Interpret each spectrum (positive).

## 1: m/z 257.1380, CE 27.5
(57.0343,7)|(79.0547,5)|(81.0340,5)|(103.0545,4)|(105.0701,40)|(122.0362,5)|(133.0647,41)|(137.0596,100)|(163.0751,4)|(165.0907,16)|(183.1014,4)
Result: Ion C13H21O5+, likely [M+H]+ of C13H20O5; structure open. Confidence 1.00.
Peaks:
  57.0343 = C3H5O+
  79.0547 = C6H7+
  81.0340 = C5H5O+
  103.0545 = C8H7+
  105.0701 = C8H9+
  133.0647 = C9H9O+
  137.0596 = C8H9O2+
  163.0751 = C10H11O2+
  165.0907 = C10H13O2+
  183.1014 = C10H15O3+
Ranked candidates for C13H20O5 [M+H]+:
  2-[4-(3-Hydroxypropyl)-2-methoxyphenoxy]-1,3-propanediol, COc1cc(CCCO)ccc1OC(CO)CO 0.50
  not listed 0.50

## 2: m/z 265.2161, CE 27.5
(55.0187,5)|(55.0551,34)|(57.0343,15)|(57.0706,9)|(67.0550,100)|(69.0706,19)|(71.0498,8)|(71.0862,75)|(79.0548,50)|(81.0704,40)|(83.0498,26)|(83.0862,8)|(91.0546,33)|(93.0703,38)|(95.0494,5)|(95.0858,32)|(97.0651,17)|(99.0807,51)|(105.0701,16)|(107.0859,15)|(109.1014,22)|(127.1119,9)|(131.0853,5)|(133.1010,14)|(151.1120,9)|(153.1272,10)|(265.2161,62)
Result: The ion is C17H29O2+. Confidence 0.98.
Peaks:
  55.0187 = C3H3O+
  55.0551 = C4H7+
  57.0343 = C3H5O+
  57.0706 = C4H9+
  67.0550 = C5H7+
  69.0706 = C5H9+
  71.0498 = C4H7O+
  71.0862 = C5H11+
  79.0548 = C6H7+
  81.0704 = C6H9+
  83.0498 = C5H7O+
  83.0862 = C6H11+
  91.0546 = C7H7+
  93.0703 = C7H9+
  95.0494 = C6H7O+
  95.0858 = C7H11+
  97.0651 = C6H9O+
  99.0807 = C6H11O+
  105.0701 = C8H9+
  107.0859 = C8H11+
  109.1014 = C8H13+
  127.1119 = C8H15O+
  131.0853 = C10H11+
  133.1010 = C10H13+
  151.1120 = C10H15O+
  153.1272 = C10H17O+
  265.2161 = C17H29O2+ precursor

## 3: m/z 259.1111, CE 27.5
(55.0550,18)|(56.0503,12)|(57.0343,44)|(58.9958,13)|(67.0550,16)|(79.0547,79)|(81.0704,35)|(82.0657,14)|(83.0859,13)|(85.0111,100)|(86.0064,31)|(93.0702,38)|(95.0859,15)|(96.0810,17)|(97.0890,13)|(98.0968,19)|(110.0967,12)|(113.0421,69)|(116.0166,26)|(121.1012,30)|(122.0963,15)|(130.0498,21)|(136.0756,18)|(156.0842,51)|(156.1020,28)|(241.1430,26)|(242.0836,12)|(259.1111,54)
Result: Ion C11H19N2O3S+, likely [M+H]+ of C11H18N2O3S; structure open. Confidence 0.75.
Peaks:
  55.0550 = C4H7+
  56.0503 = C3H6N+
  57.0343 = C3H5O+
  58.9958 = C2H3S+
  67.0550 = C5H7+
  79.0547 = C6H7+
  81.0704 = C6H9+
  82.0657 = C5H8N+
  83.0859 = C6H11+
  85.0111 = C4H5S+
  86.0064 = C3H4NS+
  93.0702 = C7H9+
  95.0859 = C7H11+
  96.0810 = C6H10N+
  98.0968 = C6H12N+
  110.0967 = C7H12N+
  113.0421 = C6H9S+
  116.0166 = C4H6NOS+
  121.1012 = C9H13+
  122.0963 = C8H12N+
  130.0498 = C5H8NO3+
  136.0756 = C8H10NO+
  156.0842 = C8H14NS+
  156.1020 = C8H14NO2+
  259.1111 = C11H19N2O3S+ precursor

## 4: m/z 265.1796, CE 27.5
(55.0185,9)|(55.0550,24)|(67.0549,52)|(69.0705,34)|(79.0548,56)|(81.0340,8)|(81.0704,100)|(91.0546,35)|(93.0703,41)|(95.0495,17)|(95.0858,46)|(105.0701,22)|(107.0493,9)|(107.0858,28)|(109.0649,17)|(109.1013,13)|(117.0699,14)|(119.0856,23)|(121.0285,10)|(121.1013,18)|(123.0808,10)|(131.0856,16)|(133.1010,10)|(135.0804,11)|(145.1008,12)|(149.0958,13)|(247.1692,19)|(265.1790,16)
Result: The ion is C16H25O3+. Confidence 1.00.
Peaks:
  55.0185 = C3H3O+
  55.0550 = C4H7+
  67.0549 = C5H7+
  69.0705 = C5H9+
  79.0548 = C6H7+
  81.0340 = C5H5O+
  81.0704 = C6H9+
  91.0546 = C7H7+
  93.0703 = C7H9+
  95.0495 = C6H7O+
  95.0858 = C7H11+
  105.0701 = C8H9+
  107.0493 = C7H7O+
  107.0858 = C8H11+
  109.0649 = C7H9O+
  109.1013 = C8H13+
  117.0699 = C9H9+
  119.0856 = C9H11+
  121.0285 = C7H5O2+
  121.1013 = C9H13+
  123.0808 = C8H11O+
  131.0856 = C10H11+
  133.1010 = C10H13+
  135.0804 = C9H11O+
  145.1008 = C11H13+
  149.0958 = C10H13O+
  247.1692 = C16H23O2+
  265.1790 = C16H25O3+ precursor

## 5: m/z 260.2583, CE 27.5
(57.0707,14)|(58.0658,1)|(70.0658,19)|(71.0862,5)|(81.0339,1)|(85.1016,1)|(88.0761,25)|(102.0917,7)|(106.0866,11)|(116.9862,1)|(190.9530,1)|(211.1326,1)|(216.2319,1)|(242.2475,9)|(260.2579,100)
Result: The ion is C15H34NO2+. Likely class: Fatty Acyls. Confidence 1.00.
Peaks:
  57.0707 = C4H9+
  71.0862 = C5H11+
  85.1016 = C6H13+
  216.2319 = C13H30NO+
  242.2475 = C15H32NO+
  260.2579 = C15H34NO2+ precursor

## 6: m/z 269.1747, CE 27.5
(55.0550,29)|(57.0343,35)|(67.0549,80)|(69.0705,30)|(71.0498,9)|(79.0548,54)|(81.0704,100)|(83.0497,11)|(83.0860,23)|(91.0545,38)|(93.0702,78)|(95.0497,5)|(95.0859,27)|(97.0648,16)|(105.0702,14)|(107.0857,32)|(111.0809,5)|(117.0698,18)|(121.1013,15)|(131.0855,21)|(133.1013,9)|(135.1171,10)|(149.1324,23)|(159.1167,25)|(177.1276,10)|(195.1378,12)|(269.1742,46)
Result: The ion is C15H25O4+. Confidence 1.00.
Peaks:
  55.0550 = C4H7+
  57.0343 = C3H5O+
  67.0549 = C5H7+
  69.0705 = C5H9+
  71.0498 = C4H7O+
  79.0548 = C6H7+
  81.0704 = C6H9+
  83.0497 = C5H7O+
  83.0860 = C6H11+
  91.0545 = C7H7+
  93.0702 = C7H9+
  95.0497 = C6H7O+
  95.0859 = C7H11+
  97.0648 = C6H9O+
  105.0702 = C8H9+
  107.0857 = C8H11+
  111.0809 = C7H11O+
  117.0698 = C9H9+
  121.1013 = C9H13+
  131.0855 = C10H11+
  133.1013 = C10H13+
  135.1171 = C10H15+
  149.1324 = C11H17+
  159.1167 = C12H15+
  177.1276 = C12H17O+
  195.1378 = C12H19O2+
  269.1742 = C15H25O4+ precursor

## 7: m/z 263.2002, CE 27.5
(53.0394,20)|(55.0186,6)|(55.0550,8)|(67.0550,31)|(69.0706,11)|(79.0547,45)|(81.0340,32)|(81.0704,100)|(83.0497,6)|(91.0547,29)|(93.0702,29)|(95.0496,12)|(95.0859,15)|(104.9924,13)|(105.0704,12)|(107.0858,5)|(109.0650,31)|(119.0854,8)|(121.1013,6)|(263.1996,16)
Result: The ion is C17H27O2+. Confidence 1.00.
Peaks:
  53.0394 = C4H5+
  55.0186 = C3H3O+
  55.0550 = C4H7+
  67.0550 = C5H7+
  69.0706 = C5H9+
  79.0547 = C6H7+
  81.0340 = C5H5O+
  81.0704 = C6H9+
  83.0497 = C5H7O+
  91.0547 = C7H7+
  93.0702 = C7H9+
  95.0496 = C6H7O+
  95.0859 = C7H11+
  105.0704 = C8H9+
  107.0858 = C8H11+
  109.0650 = C7H9O+
  119.0854 = C9H11+
  121.1013 = C9H13+
  263.1996 = C17H27O2+ precursor

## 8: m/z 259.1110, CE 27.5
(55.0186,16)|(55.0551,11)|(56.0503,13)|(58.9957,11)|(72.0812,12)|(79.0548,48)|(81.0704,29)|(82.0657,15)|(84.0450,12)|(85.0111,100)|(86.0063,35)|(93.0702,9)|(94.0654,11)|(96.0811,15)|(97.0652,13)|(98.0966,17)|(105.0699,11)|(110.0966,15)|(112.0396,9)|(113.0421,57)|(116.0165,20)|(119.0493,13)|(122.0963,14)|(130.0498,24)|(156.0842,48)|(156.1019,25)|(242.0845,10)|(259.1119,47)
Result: Ion C11H19N2O3S+, likely [M+H]+ of C11H18N2O3S; structure open. Confidence 0.76.
Peaks:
  55.0186 = C3H3O+
  55.0551 = C4H7+
  56.0503 = C3H6N+
  58.9957 = C2H3S+
  72.0812 = C4H10N+
  79.0548 = C6H7+
  81.0704 = C6H9+
  82.0657 = C5H8N+
  84.0450 = C4H6NO+
  85.0111 = C4H5S+
  86.0063 = C3H4NS+
  93.0702 = C7H9+
  94.0654 = C6H8N+
  96.0811 = C6H10N+
  97.0652 = C6H9O+
  98.0966 = C6H12N+
  105.0699 = C8H9+
  110.0966 = C7H12N+
  112.0396 = C5H6NO2+
  113.0421 = C6H9S+
  116.0165 = C4H6NOS+
  119.0493 = C8H7O+
  122.0963 = C8H12N+
  130.0498 = C5H8NO3+
  156.0842 = C8H14NS+
  156.1019 = C8H14NO2+
  242.0845 = C11H16NO3S+
  259.1119 = C11H19N2O3S+ precursor

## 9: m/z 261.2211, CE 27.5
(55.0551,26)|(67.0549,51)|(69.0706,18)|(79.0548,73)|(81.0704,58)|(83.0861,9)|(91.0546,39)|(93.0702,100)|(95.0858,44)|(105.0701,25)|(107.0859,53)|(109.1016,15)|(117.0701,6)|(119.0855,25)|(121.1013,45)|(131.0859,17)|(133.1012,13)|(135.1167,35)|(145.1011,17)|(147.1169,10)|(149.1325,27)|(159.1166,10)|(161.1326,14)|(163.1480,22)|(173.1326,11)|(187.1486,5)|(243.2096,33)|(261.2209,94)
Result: The ion is C18H29O+. Confidence 1.00.
Peaks:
  55.0551 = C4H7+
  67.0549 = C5H7+
  69.0706 = C5H9+
  79.0548 = C6H7+
  81.0704 = C6H9+
  83.0861 = C6H11+
  91.0546 = C7H7+
  93.0702 = C7H9+
  95.0858 = C7H11+
  105.0701 = C8H9+
  107.0859 = C8H11+
  109.1016 = C8H13+
  117.0701 = C9H9+
  119.0855 = C9H11+
  121.1013 = C9H13+
  131.0859 = C10H11+
  133.1012 = C10H13+
  135.1167 = C10H15+
  145.1011 = C11H13+
  147.1169 = C11H15+
  149.1325 = C11H17+
  159.1166 = C12H15+
  161.1326 = C12H17+
  163.1480 = C12H19+
  173.1326 = C13H17+
  187.1486 = C14H19+
  261.2209 = C18H29O+ precursor

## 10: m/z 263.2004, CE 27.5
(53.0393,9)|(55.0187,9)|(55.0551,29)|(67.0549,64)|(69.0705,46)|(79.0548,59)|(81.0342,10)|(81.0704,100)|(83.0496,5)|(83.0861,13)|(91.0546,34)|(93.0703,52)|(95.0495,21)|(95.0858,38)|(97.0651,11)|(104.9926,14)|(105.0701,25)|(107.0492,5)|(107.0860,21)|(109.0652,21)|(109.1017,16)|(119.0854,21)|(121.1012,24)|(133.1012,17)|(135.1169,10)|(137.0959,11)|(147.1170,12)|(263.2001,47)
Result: The ion is C17H27O2+. Likely class: Fatty Acyls. Confidence 1.00.
Peaks:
  53.0393 = C4H5+
  55.0187 = C3H3O+
  55.0551 = C4H7+
  67.0549 = C5H7+
  69.0705 = C5H9+
  79.0548 = C6H7+
  81.0342 = C5H5O+
  81.0704 = C6H9+
  83.0496 = C5H7O+
  83.0861 = C6H11+
  91.0546 = C7H7+
  93.0703 = C7H9+
  95.0495 = C6H7O+
  95.0858 = C7H11+
  97.0651 = C6H9O+
  105.0701 = C8H9+
  107.0492 = C7H7O+
  107.0860 = C8H11+
  109.0652 = C7H9O+
  109.1017 = C8H13+
  119.0854 = C9H11+
  121.1012 = C9H13+
  133.1012 = C10H13+
  135.1169 = C10H15+
  137.0959 = C9H13O+
  147.1170 = C11H15+
  263.2001 = C17H27O2+ precursor

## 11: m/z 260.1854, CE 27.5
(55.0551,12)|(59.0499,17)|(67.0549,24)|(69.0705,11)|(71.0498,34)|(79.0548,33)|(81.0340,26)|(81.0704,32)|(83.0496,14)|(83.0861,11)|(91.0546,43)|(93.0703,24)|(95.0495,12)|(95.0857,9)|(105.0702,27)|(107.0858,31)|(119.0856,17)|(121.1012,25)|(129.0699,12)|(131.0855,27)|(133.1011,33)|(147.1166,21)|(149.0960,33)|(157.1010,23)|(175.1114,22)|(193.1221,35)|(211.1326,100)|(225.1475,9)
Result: The ion is C13H26NO4+. Confidence 1.00.
Peaks:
  55.0551 = C4H7+
  59.0499 = C3H7O+
  67.0549 = C5H7+
  69.0705 = C5H9+
  71.0498 = C4H7O+
  79.0548 = C6H7+
  81.0340 = C5H5O+
  81.0704 = C6H9+
  83.0496 = C5H7O+
  83.0861 = C6H11+
  91.0546 = C7H7+
  93.0703 = C7H9+
  95.0495 = C6H7O+
  95.0857 = C7H11+
  105.0702 = C8H9+
  107.0858 = C8H11+
  119.0856 = C9H11+
  121.1012 = C9H13+
  129.0699 = C10H9+
  131.0855 = C10H11+
  133.1011 = C10H13+
  147.1166 = C11H15+
  149.0960 = C10H13O+
  157.1010 = C12H13+
  175.1114 = C12H15O+
  193.1221 = C12H17O2+
  211.1326 = C12H19O3+

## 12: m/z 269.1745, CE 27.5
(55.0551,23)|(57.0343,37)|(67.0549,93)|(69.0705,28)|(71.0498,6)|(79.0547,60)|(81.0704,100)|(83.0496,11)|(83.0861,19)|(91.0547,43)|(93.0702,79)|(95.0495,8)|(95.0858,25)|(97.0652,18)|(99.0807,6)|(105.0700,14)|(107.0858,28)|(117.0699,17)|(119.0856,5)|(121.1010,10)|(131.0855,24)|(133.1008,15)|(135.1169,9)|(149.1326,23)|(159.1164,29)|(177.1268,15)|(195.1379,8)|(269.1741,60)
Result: The ion is C15H25O4+. Confidence 1.00.
Peaks:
  55.0551 = C4H7+
  57.0343 = C3H5O+
  67.0549 = C5H7+
  69.0705 = C5H9+
  71.0498 = C4H7O+
  79.0547 = C6H7+
  81.0704 = C6H9+
  83.0496 = C5H7O+
  83.0861 = C6H11+
  91.0547 = C7H7+
  93.0702 = C7H9+
  95.0495 = C6H7O+
  95.0858 = C7H11+
  97.0652 = C6H9O+
  99.0807 = C6H11O+
  105.0700 = C8H9+
  107.0858 = C8H11+
  117.0699 = C9H9+
  119.0856 = C9H11+
  121.1010 = C9H13+
  131.0855 = C10H11+
  133.1008 = C10H13+
  135.1169 = C10H15+
  149.1326 = C11H17+
  159.1164 = C12H15+
  177.1268 = C12H17O+
  195.1379 = C12H19O2+
  269.1741 = C15H25O4+ precursor

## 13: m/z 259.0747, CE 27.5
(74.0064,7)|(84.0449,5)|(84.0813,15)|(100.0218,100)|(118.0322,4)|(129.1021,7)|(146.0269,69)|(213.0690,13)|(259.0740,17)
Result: The ion is C10H15N2O4S+. Likely class: Carboxylic acids and derivatives. Confidence 0.99.
Peaks:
  74.0064 = C2H4NS+
  84.0449 = C4H6NO+
  84.0813 = C5H10N+
  100.0218 = C4H6NS+
  118.0322 = C4H8NOS+
  129.1021 = C6H13N2O+
  146.0269 = C5H8NO2S+
  213.0690 = C9H13N2O2S+
  259.0740 = C10H15N2O4S+ precursor

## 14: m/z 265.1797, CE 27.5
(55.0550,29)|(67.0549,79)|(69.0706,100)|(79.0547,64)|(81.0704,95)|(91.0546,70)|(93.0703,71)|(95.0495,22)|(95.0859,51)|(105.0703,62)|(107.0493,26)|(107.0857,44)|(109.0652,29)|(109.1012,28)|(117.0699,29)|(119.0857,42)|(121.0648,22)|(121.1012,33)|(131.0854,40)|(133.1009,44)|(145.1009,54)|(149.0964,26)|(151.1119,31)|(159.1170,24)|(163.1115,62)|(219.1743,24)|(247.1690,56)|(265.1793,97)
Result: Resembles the [M+H-H2O]+ spectrum of FA 18:3;O2 (m/z 293.2111); the precursor differs by -C2H4. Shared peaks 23, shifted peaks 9. That gives C16H25O3+. The formula is firmer than the structure.
Peaks:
  55.0550 = C4H7+
  67.0549 = C5H7+
  69.0706 = C5H9+
  79.0547 = C6H7+
  81.0704 = C6H9+
  91.0546 = C7H7+
  93.0703 = C7H9+
  95.0495 = C6H7O+
  95.0859 = C7H11+
  105.0703 = C8H9+
  107.0493 = C7H7O+
  107.0857 = C8H11+
  109.0652 = C7H9O+
  109.1012 = C8H13+
  117.0699 = C9H9+
  119.0857 = C9H11+
  121.0648 = C8H9O+
  121.1012 = C9H13+
  131.0854 = C10H11+
  133.1009 = C10H13+
  145.1009 = C11H13+
  149.0964 = C10H13O+
  151.1119 = C10H15O+
  159.1170 = C12H15+
  163.1115 = C11H15O+
  247.1690 = C16H23O2+
  265.1793 = C16H25O3+ precursor

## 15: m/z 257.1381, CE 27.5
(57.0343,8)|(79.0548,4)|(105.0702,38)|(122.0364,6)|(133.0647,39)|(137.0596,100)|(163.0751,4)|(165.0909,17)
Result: Ion C13H21O5+, likely [M+H]+ of C13H20O5; structure open. Confidence 1.00.
Peaks:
  57.0343 = C3H5O+
  79.0548 = C6H7+
  105.0702 = C8H9+
  133.0647 = C9H9O+
  137.0596 = C8H9O2+
  163.0751 = C10H11O2+
  165.0909 = C10H13O2+
Ranked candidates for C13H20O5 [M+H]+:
  2-[4-(3-Hydroxypropyl)-2-methoxyphenoxy]-1,3-propanediol, COc1cc(CCCO)ccc1OC(CO)CO 0.50
  not listed 0.50

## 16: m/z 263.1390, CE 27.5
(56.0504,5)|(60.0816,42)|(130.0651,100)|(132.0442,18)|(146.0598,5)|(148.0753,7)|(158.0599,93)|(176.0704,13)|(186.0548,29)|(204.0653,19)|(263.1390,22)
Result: The ion is C14H19N2O3+. Confidence 1.00.
Peaks:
  56.0504 = C3H6N+
  60.0816 = C3H10N+
  130.0651 = C9H8N+
  132.0442 = C8H6NO+
  146.0598 = C9H8NO+
  148.0753 = C9H10NO+
  158.0599 = C10H8NO+
  176.0704 = C10H10NO2+
  186.0548 = C11H8NO2+
  204.0653 = C11H10NO3+
  263.1390 = C14H19N2O3+ precursor
Ranked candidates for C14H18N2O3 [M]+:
  C[N+](C)(C)C(Cc1c[nH]c2ccc(O)cc12)C(=O)[O-] 0.30
  not listed 0.70

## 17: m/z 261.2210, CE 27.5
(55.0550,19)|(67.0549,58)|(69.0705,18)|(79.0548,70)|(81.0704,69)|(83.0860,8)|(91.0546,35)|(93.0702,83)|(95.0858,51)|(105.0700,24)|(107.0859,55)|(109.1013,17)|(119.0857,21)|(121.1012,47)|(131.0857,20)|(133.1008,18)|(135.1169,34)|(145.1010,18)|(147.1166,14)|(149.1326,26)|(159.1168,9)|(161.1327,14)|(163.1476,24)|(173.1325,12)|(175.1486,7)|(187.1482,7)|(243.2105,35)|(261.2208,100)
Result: The ion is C18H29O+. Confidence 1.00.
Peaks:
  55.0550 = C4H7+
  67.0549 = C5H7+
  69.0705 = C5H9+
  79.0548 = C6H7+
  81.0704 = C6H9+
  83.0860 = C6H11+
  91.0546 = C7H7+
  93.0702 = C7H9+
  95.0858 = C7H11+
  105.0700 = C8H9+
  107.0859 = C8H11+
  109.1013 = C8H13+
  119.0857 = C9H11+
  121.1012 = C9H13+
  131.0857 = C10H11+
  133.1008 = C10H13+
  135.1169 = C10H15+
  145.1010 = C11H13+
  147.1166 = C11H15+
  149.1326 = C11H17+
  159.1168 = C12H15+
  161.1327 = C12H17+
  163.1476 = C12H19+
  173.1325 = C13H17+
  175.1486 = C13H19+
  187.1482 = C14H19+
  243.2105 = C18H27+
  261.2208 = C18H29O+ precursor

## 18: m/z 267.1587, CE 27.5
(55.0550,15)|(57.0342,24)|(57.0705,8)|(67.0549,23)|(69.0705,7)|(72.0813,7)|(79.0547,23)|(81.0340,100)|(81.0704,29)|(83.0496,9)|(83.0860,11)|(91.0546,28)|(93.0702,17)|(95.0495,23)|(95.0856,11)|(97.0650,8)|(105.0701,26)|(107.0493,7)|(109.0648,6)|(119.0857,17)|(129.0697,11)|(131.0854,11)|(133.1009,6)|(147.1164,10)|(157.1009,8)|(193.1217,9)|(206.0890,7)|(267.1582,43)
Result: Ion C15H23O4+, likely [M+H]+ of C15H22O4; structure open. Confidence 0.75.
Peaks:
  55.0550 = C4H7+
  57.0342 = C3H5O+
  57.0705 = C4H9+
  67.0549 = C5H7+
  69.0705 = C5H9+
  79.0547 = C6H7+
  81.0340 = C5H5O+
  81.0704 = C6H9+
  83.0496 = C5H7O+
  83.0860 = C6H11+
  91.0546 = C7H7+
  93.0702 = C7H9+
  95.0495 = C6H7O+
  95.0856 = C7H11+
  97.0650 = C6H9O+
  105.0701 = C8H9+
  107.0493 = C7H7O+
  109.0648 = C7H9O+
  119.0857 = C9H11+
  129.0697 = C10H9+
  131.0854 = C10H11+
  133.1009 = C10H13+
  147.1164 = C11H15+
  157.1009 = C12H13+
  193.1217 = C12H17O2+
  267.1582 = C15H23O4+ precursor
Ranked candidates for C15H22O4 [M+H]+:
  O=C(CCCCCCCc1ccco1)OCC1CO1 (in silico) 0.14
  not listed 0.86

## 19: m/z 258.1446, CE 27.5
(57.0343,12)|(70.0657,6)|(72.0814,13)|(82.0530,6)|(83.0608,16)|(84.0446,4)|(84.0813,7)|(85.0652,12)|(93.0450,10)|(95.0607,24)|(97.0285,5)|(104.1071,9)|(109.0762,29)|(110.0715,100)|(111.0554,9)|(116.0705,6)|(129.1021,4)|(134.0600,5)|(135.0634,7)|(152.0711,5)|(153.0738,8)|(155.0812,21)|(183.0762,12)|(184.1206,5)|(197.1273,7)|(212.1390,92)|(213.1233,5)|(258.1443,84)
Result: The ion is C11H20N3O4+. Likely class: Carboxylic acids and derivatives. Confidence 0.96.
Peaks:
  57.0343 = C3H5O+
  70.0657 = C4H8N+
  72.0814 = C4H10N+
  83.0608 = C4H7N2+
  84.0446 = C4H6NO+
  84.0813 = C5H10N+
  85.0652 = C5H9O+
  93.0450 = C5H5N2+
  95.0607 = C5H7N2+
  97.0285 = C5H5O2+
  104.1071 = C5H14NO+
  109.0762 = C6H9N2+
  110.0715 = C5H8N3+
  111.0554 = C5H7N2O+
  116.0705 = C5H10NO2+
  129.1021 = C6H13N2O+
  134.0600 = C8H8NO+
  152.0711 = C8H10NO2+
  155.0812 = C7H11N2O2+
  183.0762 = C8H11N2O3+
  212.1390 = C10H18N3O2+
  213.1233 = C10H17N2O3+
  258.1443 = C11H20N3O4+ precursor

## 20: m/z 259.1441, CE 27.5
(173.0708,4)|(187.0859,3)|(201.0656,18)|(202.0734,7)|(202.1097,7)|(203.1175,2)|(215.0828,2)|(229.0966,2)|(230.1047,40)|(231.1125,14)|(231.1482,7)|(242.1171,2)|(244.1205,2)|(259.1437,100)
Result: Ion C15H19N2O2+, likely [M+H]+ of C15H18N2O2; structure open. Confidence 0.74.
Peaks:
  173.0708 = C10H9N2O+
  187.0859 = C11H11N2O+
  201.0656 = C11H9N2O2+
  202.0734 = C11H10N2O2+•
  202.1097 = C12H14N2O+•
  203.1175 = C12H15N2O+
  229.0966 = C13H13N2O2+
  230.1047 = C13H14N2O2+•
  231.1125 = C13H15N2O2+
  242.1171 = C15H16NO2+
  259.1437 = C15H19N2O2+ precursor
Ranked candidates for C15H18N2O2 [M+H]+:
  CCC1(CC)C(=O)Nc2cc3c(cc21)C(C)C(=O)N3 (in silico) 0.06
  CCNC1=C(C)C(=O)c2c(c(C)c3n2CCC3)C1=O 0.05
  not listed 0.89

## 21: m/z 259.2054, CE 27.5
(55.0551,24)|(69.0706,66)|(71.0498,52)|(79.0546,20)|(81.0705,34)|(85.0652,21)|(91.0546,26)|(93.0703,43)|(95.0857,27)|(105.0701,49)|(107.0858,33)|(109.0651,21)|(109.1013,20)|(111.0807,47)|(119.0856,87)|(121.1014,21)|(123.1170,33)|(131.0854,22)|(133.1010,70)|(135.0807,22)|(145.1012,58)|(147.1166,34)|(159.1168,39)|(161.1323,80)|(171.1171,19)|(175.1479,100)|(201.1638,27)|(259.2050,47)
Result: The ion is C18H27O+. Likely class: Prenol lipids. Confidence 1.00.
Peaks:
  55.0551 = C4H7+
  69.0706 = C5H9+
  71.0498 = C4H7O+
  79.0546 = C6H7+
  81.0705 = C6H9+
  85.0652 = C5H9O+
  91.0546 = C7H7+
  93.0703 = C7H9+
  95.0857 = C7H11+
  105.0701 = C8H9+
  107.0858 = C8H11+
  109.0651 = C7H9O+
  109.1013 = C8H13+
  111.0807 = C7H11O+
  119.0856 = C9H11+
  121.1014 = C9H13+
  123.1170 = C9H15+
  131.0854 = C10H11+
  133.1010 = C10H13+
  135.0807 = C9H11O+
  145.1012 = C11H13+
  147.1166 = C11H15+
  159.1168 = C12H15+
  161.1323 = C12H17+
  171.1171 = C13H15+
  175.1479 = C13H19+
  201.1638 = C15H21+
  259.2050 = C18H27O+ precursor

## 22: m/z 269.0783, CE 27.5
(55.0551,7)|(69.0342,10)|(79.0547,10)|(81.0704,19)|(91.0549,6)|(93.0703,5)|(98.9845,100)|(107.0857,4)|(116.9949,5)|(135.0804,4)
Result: Formula only (level 4): C14H14O4, [M+Na]+.
Peaks:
  55.0551 = C4H7+
  69.0342 = C4H5O+
  79.0547 = C6H7+
  81.0704 = C6H9+
  91.0549 = C7H7+
  93.0703 = C7H9+
  107.0857 = C8H11+
  135.0804 = C9H11O+

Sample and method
Organism listed for the study: Cycas revoluta
MS platform: Q Exactive
Data set: Reference metabolome of Cycas revoluta, several tissues, redundant spectra removed
